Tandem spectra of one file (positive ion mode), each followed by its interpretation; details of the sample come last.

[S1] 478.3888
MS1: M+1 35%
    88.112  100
The ion is C29H52NO4+. (p = 0.97). Elutes at 20.2 min. Energy setting: 30.
Annotated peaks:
88.112: C5H14N+

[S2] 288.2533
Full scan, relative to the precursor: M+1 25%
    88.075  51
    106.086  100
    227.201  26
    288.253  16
[M+H]+ of C16H33NO3: Lauryl diethanolamide, CCCCCCCCCCCC(=O)N(CCO)CCO, or an isomer much like it. (p = 0.99). Elutes at 20.1 min. Energy setting: 30.
Annotated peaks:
88.075: C4H10NO+
106.086: C4H12NO2+ (C12H22O lost)
227.201: C14H27O2+ (C2H7NO lost)
288.253: precursor
Candidates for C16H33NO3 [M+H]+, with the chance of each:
Lauryl diethanolamide, CCCCCCCCCCCC(=O)N(CCO)CCO 0.16
something else 0.84

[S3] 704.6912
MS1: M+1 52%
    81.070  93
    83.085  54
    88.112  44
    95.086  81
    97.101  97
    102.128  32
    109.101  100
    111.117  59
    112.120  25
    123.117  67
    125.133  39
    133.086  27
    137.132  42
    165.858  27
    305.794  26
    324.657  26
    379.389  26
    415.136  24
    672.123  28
The ion is C46H90NO3+. (p = 0.96). Elutes at 20.2 min. Energy setting: 30.
Annotated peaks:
81.070: C6H9+
83.085: C6H11+
95.086: C7H11+
97.101: C7H13+
109.101: C8H13+
111.117: C8H15+
123.117: C9H15+
125.133: C9H17+
137.132: C10H17+

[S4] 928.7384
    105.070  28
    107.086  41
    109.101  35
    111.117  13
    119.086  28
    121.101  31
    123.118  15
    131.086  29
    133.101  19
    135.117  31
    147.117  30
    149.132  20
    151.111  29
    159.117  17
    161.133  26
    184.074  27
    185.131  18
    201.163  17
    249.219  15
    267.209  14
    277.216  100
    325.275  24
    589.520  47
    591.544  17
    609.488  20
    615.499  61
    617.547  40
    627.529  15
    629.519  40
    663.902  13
The ion is C60H98NO6+. Class: Glycerolipids. (p = 0.93). Elutes at 20.1 min. Energy setting: 30.
Annotated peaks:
105.070: C8H9+
107.086: C8H11+
109.101: C8H13+
111.117: C8H15+
119.086: C9H11+
121.101: C9H13+
131.086: C10H11+
133.101: C10H13+
135.117: C10H15+
147.117: C11H15+
149.132: C11H17+
151.111: C10H15O+
159.117: C12H15+
161.133: C12H17+
185.131: C14H17+
201.163: C15H21+
277.216: C18H29O2+
325.275: C23H35N+•
589.520: C41H67NO+•
609.488: C40H65O4+
615.499: C39H67O5+
617.547: C40H73O4+

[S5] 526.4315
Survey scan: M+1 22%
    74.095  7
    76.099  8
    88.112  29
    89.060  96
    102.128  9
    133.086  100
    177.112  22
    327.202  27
The ion is C27H60NO8+. (p = 0.99). Elutes at 20.2 min. Energy setting: 30.

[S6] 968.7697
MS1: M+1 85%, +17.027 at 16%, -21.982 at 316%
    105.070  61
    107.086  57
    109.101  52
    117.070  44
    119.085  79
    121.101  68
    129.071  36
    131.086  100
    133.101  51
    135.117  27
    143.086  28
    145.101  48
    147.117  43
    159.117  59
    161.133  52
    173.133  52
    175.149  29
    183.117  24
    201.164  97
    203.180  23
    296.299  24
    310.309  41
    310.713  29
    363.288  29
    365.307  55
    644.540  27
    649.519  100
The ion is C63H102NO6+. (p = 1.00). Elutes at 20.2 min. Energy setting: 30.
Annotated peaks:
105.070: C8H9+
107.086: C8H11+
109.101: C8H13+
117.070: C9H9+
119.085: C9H11+
121.101: C9H13+
131.086: C10H11+
133.101: C10H13+
135.117: C10H15+
143.086: C11H11+
145.101: C11H13+
147.117: C11H15+
159.117: C12H15+
161.133: C12H17+
173.133: C13H17+
183.117: C14H15+
201.164: C15H21+
363.288: C23H39O3+
365.307: C26H39N+•
644.540: C44H70NO2+
649.519: C43H69O4+

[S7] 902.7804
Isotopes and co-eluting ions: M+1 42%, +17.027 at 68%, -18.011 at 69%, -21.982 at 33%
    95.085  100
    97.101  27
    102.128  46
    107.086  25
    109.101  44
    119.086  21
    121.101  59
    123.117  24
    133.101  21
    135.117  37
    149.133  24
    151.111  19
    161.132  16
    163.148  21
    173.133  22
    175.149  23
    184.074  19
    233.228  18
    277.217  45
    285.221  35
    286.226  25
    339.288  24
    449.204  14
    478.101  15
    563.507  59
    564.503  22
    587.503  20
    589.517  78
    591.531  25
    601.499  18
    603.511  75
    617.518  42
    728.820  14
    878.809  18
The ion is C56H104NO7+. (p = 0.99). Elutes at 20.2 min. Energy setting: 30.
Annotated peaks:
95.085: C7H11+
97.101: C7H13+
107.086: C8H11+
109.101: C8H13+
119.086: C9H11+
121.101: C9H13+
123.117: C9H15+
133.101: C10H13+
135.117: C10H15+
149.133: C11H17+
151.111: C10H15O+
161.132: C12H17+
163.148: C12H19+
173.133: C13H17+
184.074: C9H12O4+•
285.221: C20H29O+
339.288: C21H39O3+
587.503: C38H67O4+
589.517: C38H69O4+

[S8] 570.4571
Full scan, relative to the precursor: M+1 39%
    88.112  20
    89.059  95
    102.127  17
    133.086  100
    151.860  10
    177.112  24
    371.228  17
The ion is C29H64NO9+. (p = 0.97). Elutes at 20.2 min. Energy setting: 30.
Annotated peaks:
89.059: C4H9O2+
133.086: C6H13O3+
177.112: C8H17O4+

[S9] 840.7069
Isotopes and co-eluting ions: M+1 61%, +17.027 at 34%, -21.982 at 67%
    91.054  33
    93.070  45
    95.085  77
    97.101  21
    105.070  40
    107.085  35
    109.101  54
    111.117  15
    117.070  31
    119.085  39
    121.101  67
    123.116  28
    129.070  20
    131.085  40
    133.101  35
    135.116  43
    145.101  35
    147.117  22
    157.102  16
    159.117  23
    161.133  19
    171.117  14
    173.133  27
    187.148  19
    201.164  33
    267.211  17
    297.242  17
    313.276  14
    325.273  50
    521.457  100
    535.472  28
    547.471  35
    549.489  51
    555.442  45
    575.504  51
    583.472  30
The ion is C53H94NO6+. (p = 1.00). Elutes at 20.1 min. Energy setting: 30.
Annotated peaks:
91.054: C7H7+
93.070: C7H9+
95.085: C7H11+
97.101: C7H13+
105.070: C8H9+
107.085: C8H11+
109.101: C8H13+
111.117: C8H15+
117.070: C9H9+
119.085: C9H11+
121.101: C9H13+
123.116: C9H15+
129.070: C10H9+
131.085: C10H11+
133.101: C10H13+
135.116: C10H15+
145.101: C11H13+
147.117: C11H15+
157.102: C12H13+
159.117: C12H15+
161.133: C12H17+
171.117: C13H15+
173.133: C13H17+
187.148: C14H19+
201.164: C15H21+
267.211: C20H27+
297.242: C18H33O3+
313.276: C22H35N+•
325.273: C20H37O3+
521.457: C36H59NO+•
535.472: C34H63O4+
547.471: C35H63O4+
549.489: C38H63NO+•
575.504: C37H67O4+
583.472: C38H63O4+

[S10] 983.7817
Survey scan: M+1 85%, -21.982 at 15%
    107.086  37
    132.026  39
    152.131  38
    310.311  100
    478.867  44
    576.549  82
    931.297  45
Unknown. Elutes at 20.1 min. Energy setting: 30.

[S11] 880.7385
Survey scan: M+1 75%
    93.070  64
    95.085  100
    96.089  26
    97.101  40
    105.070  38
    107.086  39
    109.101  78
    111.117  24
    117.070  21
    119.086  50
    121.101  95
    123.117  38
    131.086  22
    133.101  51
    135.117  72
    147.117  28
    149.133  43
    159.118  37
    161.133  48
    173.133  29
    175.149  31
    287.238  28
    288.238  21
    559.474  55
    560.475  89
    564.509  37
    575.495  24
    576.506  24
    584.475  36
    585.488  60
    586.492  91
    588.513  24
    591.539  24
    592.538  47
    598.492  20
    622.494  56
The ion is C56H98NO6+. Class: Glycerolipids. (p = 0.99). Elutes at 20.1 min. Energy setting: 30.
Annotated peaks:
93.070: C7H9+
95.085: C7H11+
97.101: C7H13+
105.070: C8H9+
107.086: C8H11+
109.101: C8H13+
111.117: C8H15+
117.070: C9H9+
119.086: C9H11+
121.101: C9H13+
123.117: C9H15+
131.086: C10H11+
133.101: C10H13+
135.117: C10H15+
147.117: C11H15+
161.133: C12H17+
175.149: C13H19+
559.474: C39H61NO+•
585.488: C38H65O4+
588.513: C41H66NO+
622.494: C41H66O4+•

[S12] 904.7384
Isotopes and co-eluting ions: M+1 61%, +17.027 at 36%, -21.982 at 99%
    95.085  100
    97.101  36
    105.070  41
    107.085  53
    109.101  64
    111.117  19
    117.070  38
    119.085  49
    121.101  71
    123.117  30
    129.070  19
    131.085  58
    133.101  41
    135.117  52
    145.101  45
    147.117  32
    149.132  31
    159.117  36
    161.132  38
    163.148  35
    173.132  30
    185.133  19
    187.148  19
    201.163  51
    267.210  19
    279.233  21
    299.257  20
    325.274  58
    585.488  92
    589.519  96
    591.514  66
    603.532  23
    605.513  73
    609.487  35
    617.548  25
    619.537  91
Ion formula probably C58H98NO6+. Elutes at 20.2 min. Energy setting: 30.
Annotated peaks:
95.085: C7H11+
97.101: C7H13+
105.070: C8H9+
107.085: C8H11+
109.101: C8H13+
111.117: C8H15+
117.070: C9H9+
119.085: C9H11+
121.101: C9H13+
123.117: C9H15+
129.070: C10H9+
131.085: C10H11+
133.101: C10H13+
135.117: C10H15+
145.101: C11H13+
147.117: C11H15+
149.132: C11H17+
159.117: C12H15+
161.132: C12H17+
163.148: C12H19+
173.132: C13H17+
185.133: C14H17+
187.148: C14H19+
201.163: C15H21+
267.210: C20H27+
299.257: C18H35O3+
325.274: C20H37O3+
585.488: C38H65O4+
589.519: C38H69O4+
591.514: C41H67O2+
603.532: C39H71O4+
605.513: C38H69O5+
609.487: C40H65O4+
617.548: C40H73O4+

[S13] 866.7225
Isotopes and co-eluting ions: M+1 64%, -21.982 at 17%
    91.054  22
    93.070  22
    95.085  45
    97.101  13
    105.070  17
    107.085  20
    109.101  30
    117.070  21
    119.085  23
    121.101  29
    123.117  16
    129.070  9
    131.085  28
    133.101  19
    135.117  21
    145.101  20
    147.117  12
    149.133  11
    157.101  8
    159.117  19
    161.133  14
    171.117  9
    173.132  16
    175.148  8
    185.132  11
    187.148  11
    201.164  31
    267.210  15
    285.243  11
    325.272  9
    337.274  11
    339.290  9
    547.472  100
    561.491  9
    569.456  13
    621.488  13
Level 3: TG 52:7 | C55H92O6 | [M+NH4]+. Only the total of carbons and double bonds is known. Elutes at 20.1 min. Energy setting: 30.
Annotated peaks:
91.054: C7H7+
93.070: C7H9+
95.085: C7H11+
97.101: C7H13+
105.070: C8H9+
107.085: C8H11+
109.101: C8H13+
117.070: C9H9+
119.085: C9H11+
121.101: C9H13+
123.117: C9H15+
129.070: C10H9+
131.085: C10H11+
133.101: C10H13+
135.117: C10H15+
145.101: C11H13+
147.117: C11H15+
149.133: C11H17+
157.101: C12H13+
159.117: C12H15+
161.133: C12H17+
171.117: C13H15+
173.132: C13H17+
175.148: C13H19+
185.132: C14H17+
187.148: C14H19+
201.164: C15H21+
267.210: C20H27+
285.243: C17H33O3+
325.272: C20H37O3+
339.290: C21H39O3+
547.472: C35H63O4+
569.456: C37H61O4+
621.488: C41H65O4+

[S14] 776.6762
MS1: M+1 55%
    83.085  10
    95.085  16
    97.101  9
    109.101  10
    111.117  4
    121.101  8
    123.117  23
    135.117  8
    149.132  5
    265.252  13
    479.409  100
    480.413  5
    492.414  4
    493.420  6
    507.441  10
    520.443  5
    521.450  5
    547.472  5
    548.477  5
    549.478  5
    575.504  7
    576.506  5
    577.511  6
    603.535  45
Ion formula probably C48H90NO6+. Elutes at 20.1 min. Energy setting: 30.
Annotated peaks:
83.085: C6H11+
95.085: C7H11+
97.101: C7H13+
109.101: C8H13+
111.117: C8H15+
121.101: C9H13+
123.117: C9H15+
135.117: C10H15+
149.132: C11H17+
265.252: C18H33O+
479.409: C30H55O4+
507.441: C32H59O4+
547.472: C35H63O4+
603.535: C39H71O4+ (C9H19NO2 lost)

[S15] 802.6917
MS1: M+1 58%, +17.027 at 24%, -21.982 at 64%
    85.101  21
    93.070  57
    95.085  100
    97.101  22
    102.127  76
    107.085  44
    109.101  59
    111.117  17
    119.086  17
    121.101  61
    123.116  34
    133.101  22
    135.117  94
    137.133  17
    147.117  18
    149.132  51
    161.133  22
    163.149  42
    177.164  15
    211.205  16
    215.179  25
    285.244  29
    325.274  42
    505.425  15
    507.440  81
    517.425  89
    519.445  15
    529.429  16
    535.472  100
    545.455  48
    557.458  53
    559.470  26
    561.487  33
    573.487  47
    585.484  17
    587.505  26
The ion is C50H92NO6+. Class: Glycerolipids. (p = 0.99). Elutes at 20.1 min. Energy setting: 30.
Annotated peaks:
85.101: C6H13+
93.070: C7H9+
95.085: C7H11+
97.101: C7H13+
107.085: C8H11+
109.101: C8H13+
111.117: C8H15+
119.086: C9H11+
121.101: C9H13+
123.116: C9H15+
133.101: C10H13+
135.117: C10H15+
137.133: C10H17+
147.117: C11H15+
149.132: C11H17+
161.133: C12H17+
163.149: C12H19+
177.164: C13H21+
211.205: C14H27O+
215.179: C16H23+
285.244: C20H31N+•
325.274: C20H37O3+
505.425: C32H57O4+
507.440: C32H59O4+
517.425: C33H57O4+
535.472: C34H63O4+
545.455: C35H61O4+
559.470: C36H63O4+
561.487: C36H65O4+
573.487: C37H65O4+

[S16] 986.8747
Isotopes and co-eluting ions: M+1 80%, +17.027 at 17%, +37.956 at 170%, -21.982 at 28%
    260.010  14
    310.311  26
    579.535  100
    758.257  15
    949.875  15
Not annotated. Elutes at 20.1 min. Energy setting: 30.

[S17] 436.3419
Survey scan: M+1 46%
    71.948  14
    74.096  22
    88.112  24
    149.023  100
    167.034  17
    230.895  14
The ion is C26H46NO4+. (p = 1.00). Elutes at 20.2 min. Energy setting: 30.
Annotated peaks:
149.023: C8H5O3+
167.034: C8H7O4+

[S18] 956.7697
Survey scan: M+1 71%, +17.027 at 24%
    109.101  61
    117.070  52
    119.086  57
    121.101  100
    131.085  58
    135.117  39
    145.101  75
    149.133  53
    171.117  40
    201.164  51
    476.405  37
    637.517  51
Ion C62H102NO6+, likely [M+NH4]+ of C62H98O6; structure open. (p = 0.96). Elutes at 20.2 min. Energy setting: 30.
Annotated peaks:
109.101: C8H13+
117.070: C9H9+
119.086: C9H11+
121.101: C9H13+
131.085: C10H11+
135.117: C10H15+
145.101: C11H13+
171.117: C13H15+
201.164: C15H21+
637.517: C42H69O4+

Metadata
Organism: Caenorhabditis elegans
Instrument: Thermo Orbitrap ID-X Tribrid
Sample metadata: time: day 1 adult; material: whole worms (day 1 adults); method: positive mode lipidomics, C18; medium: NGM plates with OP50, 51 mM NaCl; genotype: wild type; sample source: C.Elegans tissue
Title: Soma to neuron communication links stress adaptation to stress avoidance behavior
